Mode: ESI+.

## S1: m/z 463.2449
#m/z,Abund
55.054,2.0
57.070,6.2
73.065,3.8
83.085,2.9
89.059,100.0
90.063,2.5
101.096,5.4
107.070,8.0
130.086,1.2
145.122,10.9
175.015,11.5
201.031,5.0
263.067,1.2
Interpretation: The ion is C22H40O8P+. RT 18.7 min.
Peak assignments: 57.070 C4H9+; 89.059 C4H9O2+; 101.096 C6H13O+; 107.070 C4H11O3+; 145.122 C8H17O2+; 175.015 C6H8O4P+; 201.031 C8H10O4P+

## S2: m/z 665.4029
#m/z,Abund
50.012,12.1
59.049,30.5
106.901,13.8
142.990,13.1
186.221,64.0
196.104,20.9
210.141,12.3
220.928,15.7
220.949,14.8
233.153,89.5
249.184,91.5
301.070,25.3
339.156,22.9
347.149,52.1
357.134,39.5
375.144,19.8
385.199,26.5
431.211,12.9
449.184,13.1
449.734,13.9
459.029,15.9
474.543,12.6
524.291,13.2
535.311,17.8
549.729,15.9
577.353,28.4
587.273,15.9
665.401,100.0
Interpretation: Not annotated. RT 21.4 min.

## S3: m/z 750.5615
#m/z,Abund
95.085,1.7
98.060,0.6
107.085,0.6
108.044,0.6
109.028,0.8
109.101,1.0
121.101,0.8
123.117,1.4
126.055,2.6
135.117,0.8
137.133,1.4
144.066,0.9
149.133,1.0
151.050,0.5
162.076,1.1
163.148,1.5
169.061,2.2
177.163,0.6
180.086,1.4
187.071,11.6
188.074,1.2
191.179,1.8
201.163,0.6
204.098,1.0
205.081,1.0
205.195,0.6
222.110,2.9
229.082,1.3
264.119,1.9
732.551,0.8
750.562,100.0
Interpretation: Ion C42H76N3O8+, likely [M+H]+ of C42H75N3O8; structure open. Likely class: Prenol lipids. RT 18.6 min.
Chance of each structure for C42H75N3O8 [M+H]+: bacteriohopane-,32,33,34-triol-35-cyclitolguanine, CC(CCC(O)C(O)C(O)COC1C(N=C(N)N)C(O)C(O)C1(O)CO)C1CCC2(C)C1CCC1(C)C2CCC2C3(C)CCCC(C)(C)C3CCC21C (0.43); not listed (0.57)
Peak assignments: 95.085 C7H11+; 98.060 C5H8NO+; 107.085 C8H11+; 108.044 C6H6NO+; 109.028 C6H5O2+; 109.101 C8H13+; 121.101 C9H13+; 123.117 C9H15+; 126.055 C6H8NO2+; 135.117 C10H15+; 144.066 C6H10NO3+; 149.133 C11H17+; 151.050 C7H7N2O2+; 162.076 C6H12NO4+; 163.148 C12H19+; 169.061 C7H9N2O3+; 177.163 C13H21+; 180.086 C6H14NO5+; 187.071 C7H11N2O4+; 191.179 C14H23+; 201.163 C15H21+; 204.098 C7H14N3O4+; 205.081 C7H13N2O5+; 205.195 C15H25+; 229.082 C9H13N2O5+; 264.119 C9H18N3O6+; 732.551 C42H74N3O7+; 750.562 C42H76N3O8+ precursor

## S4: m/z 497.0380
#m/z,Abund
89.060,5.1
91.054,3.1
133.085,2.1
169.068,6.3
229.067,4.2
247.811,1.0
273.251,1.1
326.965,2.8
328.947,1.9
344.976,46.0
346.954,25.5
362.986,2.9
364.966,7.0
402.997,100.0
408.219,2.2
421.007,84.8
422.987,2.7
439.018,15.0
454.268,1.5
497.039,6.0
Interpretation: Not annotated. RT 21.5 min.

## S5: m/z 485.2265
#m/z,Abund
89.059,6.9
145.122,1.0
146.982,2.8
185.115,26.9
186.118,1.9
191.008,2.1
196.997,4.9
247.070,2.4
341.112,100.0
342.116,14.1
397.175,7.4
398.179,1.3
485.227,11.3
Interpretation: Ion C22H39NaO8P+, likely [M+Na]+ of C22H39O8P; structure open. Likely class: Organic phosphoric acids and derivatives. RT 18.7 min.
Chance of each structure for C22H39O8P [M+Na]+: CCCCOCCOCCOP(=O)(OCCOCCOCCCC)Oc1ccccc1 (in silico) (0.21); not listed (0.79)
Peak assignments: 89.059 C4H9O2+; 185.115 C8H18NaO3+; 196.997 C6H7NaO4P+; 341.112 C14H23NaO6P+; 397.175 C18H31NaO6P+; 485.227 C22H39NaO8P+ precursor

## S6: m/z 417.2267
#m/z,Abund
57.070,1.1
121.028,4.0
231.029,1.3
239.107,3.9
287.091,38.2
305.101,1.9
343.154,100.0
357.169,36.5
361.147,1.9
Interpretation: The ion is C24H33O6+. RT 20.5 min.
Peak assignments: 287.091 C16H15O5+; 343.154 C20H23O5+; 357.169 C21H25O5+

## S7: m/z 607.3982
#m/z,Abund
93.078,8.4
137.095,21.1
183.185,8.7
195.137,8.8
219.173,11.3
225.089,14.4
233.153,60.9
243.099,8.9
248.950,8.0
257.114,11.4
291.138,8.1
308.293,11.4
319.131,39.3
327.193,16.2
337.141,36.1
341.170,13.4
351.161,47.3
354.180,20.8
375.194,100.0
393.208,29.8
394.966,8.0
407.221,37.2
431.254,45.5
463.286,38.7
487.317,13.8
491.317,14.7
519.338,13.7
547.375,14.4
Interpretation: Unknown. RT 21.8 min.

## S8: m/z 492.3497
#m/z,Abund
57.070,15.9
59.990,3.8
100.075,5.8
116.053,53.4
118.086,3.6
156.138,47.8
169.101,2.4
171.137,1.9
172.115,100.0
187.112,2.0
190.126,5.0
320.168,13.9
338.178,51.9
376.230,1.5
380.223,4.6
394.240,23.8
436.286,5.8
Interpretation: The ion is C29H50NO3S+. RT 22.2 min.
Peak assignments: 57.070 C4H9+; 100.075 C5H10NO+; 116.053 C5H10NS+; 156.138 C9H18NO+; 172.115 C9H18NS+; 190.126 C9H20NOS+; 320.168 C18H26NO2S+; 338.178 C18H28NO3S+; 394.240 C22H36NO3S+; 436.286 C25H42NO3S+

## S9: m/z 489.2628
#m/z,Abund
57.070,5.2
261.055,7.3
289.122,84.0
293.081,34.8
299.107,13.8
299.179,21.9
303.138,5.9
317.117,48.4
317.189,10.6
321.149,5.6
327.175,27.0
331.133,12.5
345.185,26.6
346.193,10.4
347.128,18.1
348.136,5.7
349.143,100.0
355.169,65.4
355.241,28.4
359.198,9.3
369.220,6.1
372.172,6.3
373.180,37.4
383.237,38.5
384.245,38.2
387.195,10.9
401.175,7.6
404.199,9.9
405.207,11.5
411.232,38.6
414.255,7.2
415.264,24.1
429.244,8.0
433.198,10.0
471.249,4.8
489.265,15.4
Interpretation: Level 4: C31H37O5+. RT 20.2 min.
Peak assignments: 57.070 C4H9+; 261.055 C17H9O3+; 289.122 C20H17O2+; 293.081 C18H13O4+; 299.107 C21H15O2+; 299.179 C23H23+; 303.138 C21H19O2+; 317.117 C21H17O3+; 317.189 C23H25O+; 321.149 C21H21O3+; 327.175 C24H23O+; 331.133 C22H19O3+; 345.185 C24H25O2+; 346.193 C24H26O2+•; 349.143 C22H21O4+; 355.169 C25H23O2+; 355.241 C27H31+; 369.220 C27H29O+; 373.180 C25H25O3+; 383.237 C28H31O+; 384.245 C28H32O+•; 387.195 C26H27O3+; 411.232 C29H31O2+; 489.265 C31H37O5+ precursor

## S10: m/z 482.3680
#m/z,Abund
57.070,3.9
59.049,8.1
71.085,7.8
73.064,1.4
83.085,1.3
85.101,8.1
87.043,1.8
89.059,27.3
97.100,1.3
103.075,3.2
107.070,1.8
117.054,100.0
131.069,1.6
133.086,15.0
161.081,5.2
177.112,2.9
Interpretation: Ion C24H52NO8+, likely [M+NH4]+ of C24H48O8; structure open. Likely class: Carboxylic acids and derivatives. RT 20.1 min.
Chance of each structure for C24H48O8 [M+NH4]+: CCCCCCCCCCCOCCOCCOCCOCCOCCOCC(=O)OC (in silico) (0.17); not listed (0.83)
Peak assignments: 59.049 C3H7O+; 71.085 C5H11+; 85.101 C6H13+; 89.059 C4H9O2+; 117.054 C5H9O3+; 133.086 C6H13O3+; 161.081 C7H13O4+

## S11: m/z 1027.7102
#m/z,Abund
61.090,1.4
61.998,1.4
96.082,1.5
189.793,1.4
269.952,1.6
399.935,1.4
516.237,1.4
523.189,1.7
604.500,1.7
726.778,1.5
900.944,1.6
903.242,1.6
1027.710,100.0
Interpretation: Not annotated. RT 20.0 min.

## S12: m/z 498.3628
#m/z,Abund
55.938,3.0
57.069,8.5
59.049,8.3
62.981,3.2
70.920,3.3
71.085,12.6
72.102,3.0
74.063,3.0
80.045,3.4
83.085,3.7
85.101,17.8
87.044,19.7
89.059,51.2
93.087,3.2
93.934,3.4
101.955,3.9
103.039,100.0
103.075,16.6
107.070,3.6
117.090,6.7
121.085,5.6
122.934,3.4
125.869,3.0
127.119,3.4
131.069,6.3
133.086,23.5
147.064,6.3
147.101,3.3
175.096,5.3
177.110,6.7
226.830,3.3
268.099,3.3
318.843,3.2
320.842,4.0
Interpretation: Ion C24H52NO9+, likely [M+NH4]+ of C24H48O9; structure open. RT 18.6 min.
Chance of each structure for C24H48O9 [M+NH4]+: CCCCCCCCCCOCCOCCOCCOCCOCCOCCOCC(=O)O (0.58); not listed (0.42)
Peak assignments: 57.069 C4H9+; 59.049 C3H7O+; 71.085 C5H11+; 85.101 C6H13+; 87.044 C4H7O2+; 89.059 C4H9O2+; 103.039 C4H7O3+; 103.075 C5H11O2+; 121.085 C5H13O3+; 131.069 C6H11O3+; 133.086 C6H13O3+; 147.064 C6H11O4+; 175.096 C8H15O4+

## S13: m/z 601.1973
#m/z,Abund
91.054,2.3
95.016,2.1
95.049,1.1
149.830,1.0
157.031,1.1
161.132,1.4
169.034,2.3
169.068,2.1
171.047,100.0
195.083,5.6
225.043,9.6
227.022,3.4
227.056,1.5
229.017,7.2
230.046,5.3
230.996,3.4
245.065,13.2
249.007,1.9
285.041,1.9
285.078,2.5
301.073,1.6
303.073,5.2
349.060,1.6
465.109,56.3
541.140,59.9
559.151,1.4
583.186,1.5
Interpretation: C26H30FN8O6S+ fits the precursor and fragments; [M+H]+ of C26H29FN8O6S. Structure not assigned. RT 20.3 min.
Peak assignments: 171.047 C8H11O2S+; 225.043 C7H13O6S+; 541.140 C23H22FN8O5S+

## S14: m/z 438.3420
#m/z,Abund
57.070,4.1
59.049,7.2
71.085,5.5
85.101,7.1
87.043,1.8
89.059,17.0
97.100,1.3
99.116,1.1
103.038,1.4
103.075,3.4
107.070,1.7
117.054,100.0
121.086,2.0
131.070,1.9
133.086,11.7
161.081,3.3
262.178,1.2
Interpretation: Ion C22H48NO7+, likely [M+NH4]+ of C22H44O7; structure open. RT 20.2 min.
Chance of each structure for C22H44O7 [M+NH4]+: CCCCCCCCCCCOCCOCCOCCOCCOCC(=O)OC (in silico) (0.17); not listed (0.83)
Peak assignments: 57.070 C4H9+; 59.049 C3H7O+; 71.085 C5H11+; 85.101 C6H13+; 89.059 C4H9O2+; 117.054 C5H9O3+; 133.086 C6H13O3+

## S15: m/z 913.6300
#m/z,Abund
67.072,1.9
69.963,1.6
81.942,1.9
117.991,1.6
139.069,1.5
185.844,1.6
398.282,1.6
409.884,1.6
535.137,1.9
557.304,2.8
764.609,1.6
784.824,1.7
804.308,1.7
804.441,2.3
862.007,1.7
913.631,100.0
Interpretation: Not annotated. RT 19.3 min.

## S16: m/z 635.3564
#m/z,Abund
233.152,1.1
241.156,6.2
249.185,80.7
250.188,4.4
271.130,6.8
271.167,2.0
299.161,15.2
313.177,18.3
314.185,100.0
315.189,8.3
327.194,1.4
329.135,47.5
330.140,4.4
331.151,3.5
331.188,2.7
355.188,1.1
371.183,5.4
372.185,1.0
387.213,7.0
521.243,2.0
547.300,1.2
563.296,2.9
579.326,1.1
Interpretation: Not annotated. RT 21.6 min.

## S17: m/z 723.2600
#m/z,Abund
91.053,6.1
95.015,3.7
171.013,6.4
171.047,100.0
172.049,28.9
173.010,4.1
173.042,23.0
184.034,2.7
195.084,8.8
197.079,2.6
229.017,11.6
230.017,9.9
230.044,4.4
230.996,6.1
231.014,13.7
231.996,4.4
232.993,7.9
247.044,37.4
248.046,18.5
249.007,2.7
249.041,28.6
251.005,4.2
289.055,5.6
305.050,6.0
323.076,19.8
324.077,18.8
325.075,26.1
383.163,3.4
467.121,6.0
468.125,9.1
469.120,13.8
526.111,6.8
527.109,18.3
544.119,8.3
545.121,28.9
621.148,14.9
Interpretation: No confident match or formula. RT 21.1 min.

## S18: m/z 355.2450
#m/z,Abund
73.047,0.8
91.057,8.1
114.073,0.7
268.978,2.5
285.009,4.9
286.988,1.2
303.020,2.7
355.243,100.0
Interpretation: Unknown. RT 20.4 min.

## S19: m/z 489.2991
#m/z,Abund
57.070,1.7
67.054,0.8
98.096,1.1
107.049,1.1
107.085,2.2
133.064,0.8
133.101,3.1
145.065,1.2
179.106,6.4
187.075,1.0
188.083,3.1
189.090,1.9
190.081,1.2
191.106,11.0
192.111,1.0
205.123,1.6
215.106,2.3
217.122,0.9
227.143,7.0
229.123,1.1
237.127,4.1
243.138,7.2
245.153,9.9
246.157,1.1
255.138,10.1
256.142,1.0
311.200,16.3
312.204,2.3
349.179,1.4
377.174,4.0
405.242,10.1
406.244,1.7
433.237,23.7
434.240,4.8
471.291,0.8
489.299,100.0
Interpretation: Best ion formula, uncertain: C32H41O4+. RT 20.6 min.
Peak assignments: 57.070 C4H9+; 107.049 C7H7O+; 107.085 C8H11+; 133.101 C10H13+; 145.065 C10H9O+; 179.106 C11H15O2+; 187.075 C12H11O2+; 188.083 C12H12O2+•; 191.106 C12H15O2+; 205.123 C13H17O2+; 215.106 C14H15O2+; 227.143 C16H19O+; 229.123 C15H17O2+; 237.127 C17H17O+; 243.138 C16H19O2+; 245.153 C16H21O2+; 255.138 C17H19O2+; 311.200 C21H27O2+; 349.179 C23H25O3+; 377.174 C24H25O4+; 405.242 C27H33O3+; 433.237 C28H33O4+; 489.299 C32H41O4+ precursor

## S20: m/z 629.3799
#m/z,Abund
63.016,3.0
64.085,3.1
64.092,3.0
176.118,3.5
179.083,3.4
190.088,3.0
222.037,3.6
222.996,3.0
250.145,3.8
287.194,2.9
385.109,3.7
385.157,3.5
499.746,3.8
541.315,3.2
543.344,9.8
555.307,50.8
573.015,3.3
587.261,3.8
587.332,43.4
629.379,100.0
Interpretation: No annotation. RT 21.5 min.

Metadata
Source given for the study: environmental samples
MS platform: Q Exactive
Preparation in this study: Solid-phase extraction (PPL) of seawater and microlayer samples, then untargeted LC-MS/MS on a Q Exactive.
Material: dissolved organic matter
Setting: seaspray mesocosm
Extract: solid-phase extraction (PPL)
Title: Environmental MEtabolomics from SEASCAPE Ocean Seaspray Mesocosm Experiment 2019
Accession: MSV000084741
